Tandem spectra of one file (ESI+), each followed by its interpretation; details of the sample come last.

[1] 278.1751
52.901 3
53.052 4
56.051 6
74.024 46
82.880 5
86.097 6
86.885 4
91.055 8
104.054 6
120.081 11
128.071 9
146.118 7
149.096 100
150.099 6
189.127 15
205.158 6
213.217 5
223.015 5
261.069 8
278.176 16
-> Composition C16H24NO3+; not identified further. (p = 0.99). RT = 3.0 min.
Peaks:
- 278.176 = C16H24NO3+ (precursor)
- 205.158 = C14H21O+ (loss of C2H3NO2)
- 189.127 = C13H17O+ (loss of C3H7NO2)
- 149.096 = C10H13O+
- 146.118 = C7H16NO2+
- 128.071 = C6H10NO2+
- 120.081 = C8H10N+
- 91.055 = C7H7+
- 86.097 = C5H12N+
- 74.024 = C2H4NO2+
- 56.051 = C3H6N+

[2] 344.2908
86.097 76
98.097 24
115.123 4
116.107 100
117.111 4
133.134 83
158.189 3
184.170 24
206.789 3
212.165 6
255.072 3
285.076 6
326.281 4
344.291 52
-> Ion C18H38N3O3+, likely [M+H]+ of C18H37N3O3; structure open. Class: Carboxylic acids and derivatives. (p = 0.93). RT = 3.3 min.
Peaks:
- 344.291 = C18H38N3O3+ (precursor)
- 212.165 = C12H22NO2+
- 184.170 = C11H22NO+
- 133.134 = C6H17N2O+
- 116.107 = C6H14NO+
- 98.097 = C6H12N+
- 86.097 = C5H12N+

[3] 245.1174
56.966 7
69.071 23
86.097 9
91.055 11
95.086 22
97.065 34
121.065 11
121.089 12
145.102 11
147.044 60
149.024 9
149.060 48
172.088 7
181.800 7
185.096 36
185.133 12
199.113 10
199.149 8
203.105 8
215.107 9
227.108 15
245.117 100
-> Precursor ion composition C15H17O3+; no structure assigned. RT = 3.4 min.
Peaks:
- 245.117 = C15H17O3+ (precursor)
- 227.108 = C15H15O2+ (loss of H2O)
- 215.107 = C14H15O2+ (loss of CH2O)
- 199.113 = C14H15O+ (loss of CH2O2)
- 185.096 = C13H13O+ (loss of C2H4O2)
- 149.060 = C9H9O2+ (loss of C6H8O)
- 149.024 = C8H5O3+ (loss of C7H12)
- 147.044 = C9H7O2+ (loss of C6H10O)
- 145.102 = C11H13+
- 121.065 = C8H9O+
- 97.065 = C6H9O+
- 95.086 = C7H11+
- 91.055 = C7H7+
- 69.071 = C5H9+

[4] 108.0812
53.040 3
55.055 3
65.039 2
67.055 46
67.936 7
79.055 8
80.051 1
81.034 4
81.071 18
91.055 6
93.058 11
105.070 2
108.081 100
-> Composition C7H10N+; not identified further. (p = 1.00). RT = 3.4 min.
Peaks:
- 108.081 = C7H10N+ (precursor)
- 93.058 = C6H7N+•
- 91.055 = C7H7+ (loss of NH3)
- 81.071 = C6H9+ (loss of HCN)
- 79.055 = C6H7+ (loss of CH3N)
- 67.055 = C5H7+ (loss of C2H3N)
- 55.055 = C4H7+ (loss of C3H3N)
- 53.040 = C4H5+ (loss of C3H5N)

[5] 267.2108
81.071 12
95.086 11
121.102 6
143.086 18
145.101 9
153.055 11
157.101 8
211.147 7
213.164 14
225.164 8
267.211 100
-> Composition C20H27+; not identified further. Class: Steroids and steroid derivatives. (p = 1.00). RT = 3.4 min.
Peaks:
- 267.211 = C20H27+ (precursor)
- 225.164 = C17H21+ (loss of C3H6)
- 213.164 = C16H21+ (loss of C4H6)
- 157.101 = C12H13+
- 145.101 = C11H13+
- 143.086 = C11H11+
- 121.102 = C9H13+
- 95.086 = C7H11+
- 81.071 = C6H9+

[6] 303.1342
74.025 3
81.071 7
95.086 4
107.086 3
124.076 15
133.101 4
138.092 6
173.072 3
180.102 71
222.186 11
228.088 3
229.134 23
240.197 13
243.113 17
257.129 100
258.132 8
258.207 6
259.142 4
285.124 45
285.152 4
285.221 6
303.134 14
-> Ion C16H19N2O4+, likely [M+H]+ of C16H18N2O4; structure open. (p = 0.90). RT = 3.6 min.
Possible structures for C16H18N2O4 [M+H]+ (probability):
- C=CC1=C(C)C(=CC2=C(C)C(CCC(=O)O)C(=O)N2)NC1=O (0.17)
- something else (0.83)
Peaks:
- 303.134 = C16H19N2O4+ (precursor)
- 285.124 = C16H17N2O3+ (loss of H2O)
- 257.129 = C15H17N2O2+ (loss of CH2O2)
- 243.113 = C14H15N2O2+ (loss of C2H4O2)
- 229.134 = C14H17N2O+ (loss of C2H2O3)
- 180.102 = C10H14NO2+
- 138.092 = C8H12NO+
- 124.076 = C7H10NO+
- 81.071 = C6H9+

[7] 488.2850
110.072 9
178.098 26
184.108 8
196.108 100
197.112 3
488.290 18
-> No confident match or formula. RT = 3.7 min

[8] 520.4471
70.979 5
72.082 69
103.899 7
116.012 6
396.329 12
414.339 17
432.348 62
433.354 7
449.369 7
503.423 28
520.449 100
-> Ion C31H58N3O3+, likely [M+H]+ of C31H57N3O3; structure open. Class: Steroids and steroid derivatives. (p = 0.99). RT = 3.7 min.
Possible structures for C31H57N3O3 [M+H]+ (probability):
- CC(CCC(=O)NCCCNCCCCN)C1CCC2C3CC(O)C4CC(O)CCC4(C)C3CCC12C (in silico) (0.13)
- CC(CCC(=O)NCCCCNCCCN)C1CCC2C3CCC4CC(O)CCC4(C)C3CC(O)C12C (in silico) (0.06)
- CC(CCC(=O)NCCCNCCCCN)C1CCC2C3C(O)CC4CC(O)CCC4(C)C3CCC12C (in silico) (0.03)
- something else (0.78)
Peaks:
- 520.449 = C31H58N3O3+ (precursor)
- 503.423 = C31H55N2O3+ (loss of NH3)
- 432.348 = C27H46NO3+ (loss of C4H12N2)
- 72.082 = C4H10N+

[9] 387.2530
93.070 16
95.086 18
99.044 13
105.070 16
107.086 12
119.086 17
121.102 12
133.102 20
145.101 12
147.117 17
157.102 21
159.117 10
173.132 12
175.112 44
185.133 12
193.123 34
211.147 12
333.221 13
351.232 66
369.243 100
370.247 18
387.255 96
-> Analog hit: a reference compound | CC(CCC(=O)O)C1CCC2C3CC(=O)C4CC(O)CCC4(C)C3CCC12C | [M+H-H2O]+ | delta +13.9793 | +O -H2. Ion formula C24H35O4+. The formula is firmer than the structure. RT = 3.7 min.
Peaks:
- 387.255 = C24H35O4+ (precursor)
- 369.243 = C24H33O3+ (loss of H2O)
- 351.232 = C24H31O2+ (loss of 2 H2O)
- 185.133 = C14H17+
- 175.112 = C12H15O+
- 173.132 = C13H17+
- 159.117 = C12H15+
- 157.102 = C12H13+
- 147.117 = C11H15+
- 145.101 = C11H13+
- 133.102 = C10H13+
- 121.102 = C9H13+
- 119.086 = C9H11+
- 107.086 = C8H11+
- 105.070 = C8H9+
- 95.086 = C7H11+

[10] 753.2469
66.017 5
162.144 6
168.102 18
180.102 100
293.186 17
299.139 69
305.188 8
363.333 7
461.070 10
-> No confident match or formula. RT = 3.7 min

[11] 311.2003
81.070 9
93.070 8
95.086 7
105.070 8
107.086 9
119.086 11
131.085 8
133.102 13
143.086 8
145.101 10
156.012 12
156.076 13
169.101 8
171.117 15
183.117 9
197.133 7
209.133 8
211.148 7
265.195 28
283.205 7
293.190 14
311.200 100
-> Composition C21H27O2+; not identified further. (p = 0.99). RT = 3.8 min.
Peaks:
- 311.200 = C21H27O2+ (precursor)
- 293.190 = C21H25O+ (loss of H2O)
- 283.205 = C20H27O+ (loss of CO)
- 265.195 = C20H25+ (loss of CH2O2)
- 211.148 = C16H19+
- 209.133 = C16H17+
- 197.133 = C15H17+
- 183.117 = C14H15+
- 171.117 = C13H15+
- 169.101 = C13H13+
- 145.101 = C11H13+
- 143.086 = C11H11+
- 133.102 = C10H13+
- 131.085 = C10H11+
- 119.086 = C9H11+
- 107.086 = C8H11+
- 105.070 = C8H9+
- 95.086 = C7H11+
- 93.070 = C7H9+
- 81.070 = C6H9+

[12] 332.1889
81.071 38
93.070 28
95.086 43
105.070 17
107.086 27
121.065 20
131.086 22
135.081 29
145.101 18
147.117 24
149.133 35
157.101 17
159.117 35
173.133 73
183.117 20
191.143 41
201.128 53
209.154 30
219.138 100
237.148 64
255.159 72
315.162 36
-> Composition C16H30NO4S+; not identified further. (p = 0.90). RT = 3.8 min.
Peaks:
- 315.162 = C16H27O4S+ (loss of NH3)
- 255.159 = C14H23O4+ (loss of C2H7NS)
- 237.148 = C14H21O3+ (loss of C2H9NOS)
- 219.138 = C14H19O2+
- 209.154 = C13H21O2+
- 201.128 = C14H17O+
- 191.143 = C13H19O+
- 183.117 = C14H15+
- 173.133 = C13H17+
- 159.117 = C12H15+
- 157.101 = C12H13+
- 149.133 = C11H17+
- 147.117 = C11H15+
- 145.101 = C11H13+
- 135.081 = C9H11O+
- 131.086 = C10H11+
- 121.065 = C8H9O+
- 107.086 = C8H11+
- 105.070 = C8H9+
- 95.086 = C7H11+
- 93.070 = C7H9+
- 81.071 = C6H9+

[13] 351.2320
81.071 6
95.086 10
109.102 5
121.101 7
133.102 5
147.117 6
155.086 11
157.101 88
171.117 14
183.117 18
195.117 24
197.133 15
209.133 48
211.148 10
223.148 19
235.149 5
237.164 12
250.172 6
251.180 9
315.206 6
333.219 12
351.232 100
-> Composition C24H31O2+; not identified further. (p = 0.96). RT = 3.9 min.
Peaks:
- 351.232 = C24H31O2+ (precursor)
- 251.180 = C19H23+
- 237.164 = C18H21+
- 235.149 = C18H19+
- 223.148 = C17H19+
- 211.148 = C16H19+
- 209.133 = C16H17+
- 197.133 = C15H17+
- 195.117 = C15H15+
- 183.117 = C14H15+
- 171.117 = C13H15+
- 157.101 = C12H13+
- 155.086 = C12H11+
- 147.117 = C11H15+
- 133.102 = C10H13+
- 121.101 = C9H13+
- 109.102 = C8H13+
- 95.086 = C7H11+
- 81.071 = C6H9+

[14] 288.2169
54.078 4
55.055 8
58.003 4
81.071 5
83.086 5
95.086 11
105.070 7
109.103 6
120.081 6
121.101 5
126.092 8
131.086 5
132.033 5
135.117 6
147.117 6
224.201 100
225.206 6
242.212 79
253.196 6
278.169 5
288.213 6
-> Composition C15H30NO4+; not identified further. Class: Carboxylic acids and derivatives. (p = 1.00). RT = 3.9 min.
Peaks:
- 242.212 = C14H28NO2+ (loss of CH2O2)
- 224.201 = C14H26NO+ (loss of CH2O2 + H2O)
- 147.117 = C11H15+
- 135.117 = C10H15+
- 131.086 = C10H11+
- 126.092 = C7H12NO+
- 121.101 = C9H13+
- 120.081 = C8H10N+
- 105.070 = C8H9+
- 95.086 = C7H11+
- 83.086 = C6H11+
- 81.071 = C6H9+
- 55.055 = C4H7+

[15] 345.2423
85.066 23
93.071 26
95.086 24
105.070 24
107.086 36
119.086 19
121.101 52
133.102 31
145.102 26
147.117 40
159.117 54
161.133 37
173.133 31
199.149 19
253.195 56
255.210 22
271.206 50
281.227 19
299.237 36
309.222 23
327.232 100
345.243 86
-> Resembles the [M+H-H2O]+ spectrum of Deoxycholic acid (CC(CCC(=O)O)C1CCC2C3CCC4CC(O)CCC4(C)C3CC(O)C12C, m/z 375.2894); the precursor differs by -C2H6. Ion formula C22H33O3+. Treat the relationship as a lead only. RT = 3.9 min.
Peaks:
- 345.243 = C22H33O3+ (precursor)
- 327.232 = C22H31O2+ (loss of H2O)
- 309.222 = C22H29O+ (loss of 2 H2O)
- 281.227 = C21H29+ (loss of CH2O2 + H2O)
- 173.133 = C13H17+
- 161.133 = C12H17+
- 159.117 = C12H15+
- 147.117 = C11H15+
- 145.102 = C11H13+
- 133.102 = C10H13+
- 121.101 = C9H13+
- 119.086 = C9H11+
- 107.086 = C8H11+
- 105.070 = C8H9+
- 95.086 = C7H11+
- 93.071 = C7H9+
- 85.066 = C5H9O+

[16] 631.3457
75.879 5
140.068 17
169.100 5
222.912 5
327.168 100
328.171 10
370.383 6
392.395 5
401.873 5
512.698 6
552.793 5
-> Unknown. RT = 4.0 min

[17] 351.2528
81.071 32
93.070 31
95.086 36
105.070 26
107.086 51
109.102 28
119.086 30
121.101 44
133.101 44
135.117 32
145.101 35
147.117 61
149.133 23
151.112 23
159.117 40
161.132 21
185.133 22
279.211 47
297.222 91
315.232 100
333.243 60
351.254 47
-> Ion C21H35O4+, likely [M+H]+ of C21H34O4; structure open. Class: Steroids and steroid derivatives. (p = 0.95). RT = 4.0 min.
Possible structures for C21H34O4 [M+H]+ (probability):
- 3alpha,20alpha,21-Trihydroxy-5beta-pregnane-11-one, CC12CC(=O)C3C(CCC4CC(O)CCC43C)C1CCC2C(O)CO (0.30)
- Pregnanetriolone, CC(O)C1(O)CCC2C3CCC4CC(O)CCC4(C)C3C(=O)CC21C (0.07)
- something else (0.63)
Peaks:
- 351.254 = C21H35O4+ (precursor)
- 333.243 = C21H33O3+ (loss of H2O)
- 315.232 = C21H31O2+ (loss of 2 H2O)
- 297.222 = C21H29O+ (loss of 3 H2O)
- 279.211 = C21H27+ (loss of H8O4)
- 185.133 = C14H17+
- 161.132 = C12H17+
- 159.117 = C12H15+
- 151.112 = C10H15O+
- 149.133 = C11H17+
- 147.117 = C11H15+
- 145.101 = C11H13+
- 135.117 = C10H15+
- 133.101 = C10H13+
- 121.101 = C9H13+
- 119.086 = C9H11+
- 109.102 = C8H13+
- 107.086 = C8H11+
- 105.070 = C8H9+
- 95.086 = C7H11+
- 93.070 = C7H9+
- 81.071 = C6H9+

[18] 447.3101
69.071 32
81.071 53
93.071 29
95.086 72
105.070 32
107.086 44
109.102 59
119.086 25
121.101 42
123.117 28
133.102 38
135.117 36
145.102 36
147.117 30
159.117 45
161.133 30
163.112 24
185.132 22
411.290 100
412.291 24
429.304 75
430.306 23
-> Composition C27H43O5+; not identified further. Class: Steroids and steroid derivatives. (p = 1.00). RT = 4.0 min.
Peaks:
- 411.290 = C27H39O3+ (loss of 2 H2O)
- 185.132 = C14H17+
- 163.112 = C11H15O+
- 161.133 = C12H17+
- 159.117 = C12H15+
- 147.117 = C11H15+
- 145.102 = C11H13+
- 135.117 = C10H15+
- 133.102 = C10H13+
- 123.117 = C9H15+
- 121.101 = C9H13+
- 119.086 = C9H11+
- 109.102 = C8H13+
- 107.086 = C8H11+
- 105.070 = C8H9+
- 95.086 = C7H11+
- 93.071 = C7H9+
- 81.071 = C6H9+
- 69.071 = C5H9+

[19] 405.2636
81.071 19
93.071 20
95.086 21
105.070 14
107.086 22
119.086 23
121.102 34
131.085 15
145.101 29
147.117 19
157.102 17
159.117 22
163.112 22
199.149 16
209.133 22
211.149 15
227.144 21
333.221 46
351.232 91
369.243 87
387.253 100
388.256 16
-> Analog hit: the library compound | CC(CCC(=O)O)C1CCC2C3C(=O)C(O)C4CC(O)CCC4(C)C3CCC12C | [M+H]+ | delta -2.0157 | -H2. Likely C24H36O5, observed as [M+H]+. The link is tentative. RT = 4.1 min.
Peaks:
- 387.253 = C24H35O4+ (loss of H2O)
- 369.243 = C24H33O3+ (loss of 2 H2O)
- 351.232 = C24H31O2+ (loss of 3 H2O)
- 227.144 = C16H19O+
- 211.149 = C16H19+
- 209.133 = C16H17+
- 199.149 = C15H19+
- 163.112 = C11H15O+
- 159.117 = C12H15+
- 157.102 = C12H13+
- 147.117 = C11H15+
- 145.101 = C11H13+
- 131.085 = C10H11+
- 121.102 = C9H13+
- 119.086 = C9H11+
- 107.086 = C8H11+
- 105.070 = C8H9+
- 95.086 = C7H11+
- 93.071 = C7H9+
- 81.071 = C6H9+

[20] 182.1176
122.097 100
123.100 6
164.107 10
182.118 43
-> Composition C10H16NO2+; not identified further. (p = 1.00). RT = 4.1 min.
Peaks:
- 182.118 = C10H16NO2+ (precursor)
- 164.107 = C10H14NO+ (loss of H2O)
- 122.097 = C8H12N+ (loss of C2H4O2)

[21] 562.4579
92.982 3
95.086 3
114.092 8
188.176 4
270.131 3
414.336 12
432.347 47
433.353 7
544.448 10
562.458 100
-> N-acetyl-spermidine-CDCA, CC(=O)NCCCCNCCCNC(=O)CCC(C)C1CCC2C3C(O)CC4CC(O)CCC4(C)C3CCC12C or a close isomer (C33H59N3O4, [M+H]+). Class: Steroids and steroid derivatives. (p = 0.96). RT = 4.1 min.
Possible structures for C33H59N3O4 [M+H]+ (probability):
- CC(=O)NCCCCNCCCNC(=O)CCC(C)C1CCC2C3CCC4CC(O)CCC4(C)C3CC(O)C12C (0.18)
- CC(=O)NCCCCNCCCNC(=O)CCC(C)C1CCC2C3CC(O)C4CC(O)CCC4(C)C3CCC12C (0.15)
- N-acetyl-spermidine-CDCA, CC(=O)NCCCCNCCCNC(=O)CCC(C)C1CCC2C3C(O)CC4CC(O)CCC4(C)C3CCC12C (0.11)
- something else (0.56)
Peaks:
- 562.458 = C33H60N3O4+ (precursor)
- 544.448 = C33H58N3O3+ (loss of H2O)
- 432.347 = C27H46NO3+
- 188.176 = C9H22N3O+
- 114.092 = C6H12NO+
- 95.086 = C7H11+

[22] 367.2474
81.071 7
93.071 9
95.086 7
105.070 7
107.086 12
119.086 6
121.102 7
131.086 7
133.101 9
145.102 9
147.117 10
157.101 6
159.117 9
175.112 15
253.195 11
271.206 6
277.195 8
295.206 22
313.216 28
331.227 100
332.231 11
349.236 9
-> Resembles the [M+H-H2O]+ spectrum of aphidicolin (CC1(CO)C(O)CCC2(C)C1CCC1CC3CC12CCC3(O)CO, m/z 321.2424); the precursor differs by +CH2O2. Ion formula C21H35O5+. The scaffold is a hypothesis. RT = 4.1 min.
Peaks:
- 331.227 = C21H31O3+ (loss of 2 H2O)
- 313.216 = C21H29O2+ (loss of 3 H2O)
- 175.112 = C12H15O+
- 159.117 = C12H15+
- 157.101 = C12H13+
- 147.117 = C11H15+
- 145.102 = C11H13+
- 133.101 = C10H13+
- 131.086 = C10H11+
- 121.102 = C9H13+
- 119.086 = C9H11+
- 107.086 = C8H11+
- 105.070 = C8H9+
- 95.086 = C7H11+
- 93.071 = C7H9+
- 81.071 = C6H9+

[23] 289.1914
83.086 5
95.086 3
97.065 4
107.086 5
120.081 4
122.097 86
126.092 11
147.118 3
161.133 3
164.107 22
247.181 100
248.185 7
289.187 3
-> Composition C17H25N2O2+; not identified further. (p = 0.97). RT = 4.1 min.
Peaks:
- 247.181 = C15H23N2O+ (loss of C2H2O)
- 164.107 = C10H14NO+
- 126.092 = C7H12NO+
- 122.097 = C8H12N+
- 107.086 = C8H11+
- 97.065 = C6H9O+
- 83.086 = C6H11+

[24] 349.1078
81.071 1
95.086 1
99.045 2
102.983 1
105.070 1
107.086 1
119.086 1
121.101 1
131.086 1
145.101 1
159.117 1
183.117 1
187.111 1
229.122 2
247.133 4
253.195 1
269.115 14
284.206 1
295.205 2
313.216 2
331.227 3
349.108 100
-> Ion C16H22NaO5S+, likely [M+Na]+ of C16H22O5S; structure open. (p = 0.95). RT = 4.1 min.
Peaks:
- 349.108 = C16H22NaO5S+ (precursor)
- 269.115 = C15H18NaO3+ (loss of CH4O2S)
- 247.133 = C15H19O3+
- 229.122 = C15H17O2+
- 187.111 = C13H15O+
- 159.117 = C12H15+
- 145.101 = C11H13+
- 131.086 = C10H11+
- 121.101 = C9H13+
- 119.086 = C9H11+
- 107.086 = C8H11+
- 105.070 = C8H9+
- 102.983 = CH4NaO2S+
- 99.045 = C5H7O2+
- 95.086 = C7H11+
- 81.071 = C6H9+

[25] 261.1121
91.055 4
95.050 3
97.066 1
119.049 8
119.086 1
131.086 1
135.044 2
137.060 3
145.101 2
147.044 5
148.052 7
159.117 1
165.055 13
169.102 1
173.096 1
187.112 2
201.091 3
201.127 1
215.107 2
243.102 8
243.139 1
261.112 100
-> Composition C15H17O4+; not identified further. (p = 0.99). RT = 4.2 min.
Peaks:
- 261.112 = C15H17O4+ (precursor)
- 243.102 = C15H15O3+ (loss of H2O)
- 215.107 = C14H15O2+ (loss of CH2O2)
- 201.091 = C13H13O2+ (loss of C2H4O2)
- 187.112 = C13H15O+ (loss of C2H2O3)
- 173.096 = C12H13O+ (loss of C3H4O3)
- 169.102 = C13H13+ (loss of C2H4O4)
- 165.055 = C9H9O3+ (loss of C6H8O)
- 159.117 = C12H15+
- 148.052 = C9H8O2+•
- 147.044 = C9H7O2+
- 145.101 = C11H13+
- 137.060 = C8H9O2+
- 135.044 = C8H7O2+
- 131.086 = C10H11+
- 119.086 = C9H11+
- 119.049 = C8H7O+
- 97.066 = C6H9O+
- 95.050 = C6H7O+
- 91.055 = C7H7+

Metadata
Species: Rattus norvegicus
Acquired on: Q Exactive
Extract: methanol-water methanol-water (1:1)
Sleep: ad libitum
Treatment: prebiotic diet (GOS and polydextrose)
Material: feces
Strain: Sprague Dawley
Latitude and longitude as deposited: 42.06 N, 87.67 W
Method: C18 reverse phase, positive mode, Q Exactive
Time: time point 4
Data set: ONR Primary - Stool and Plasma
MassIVE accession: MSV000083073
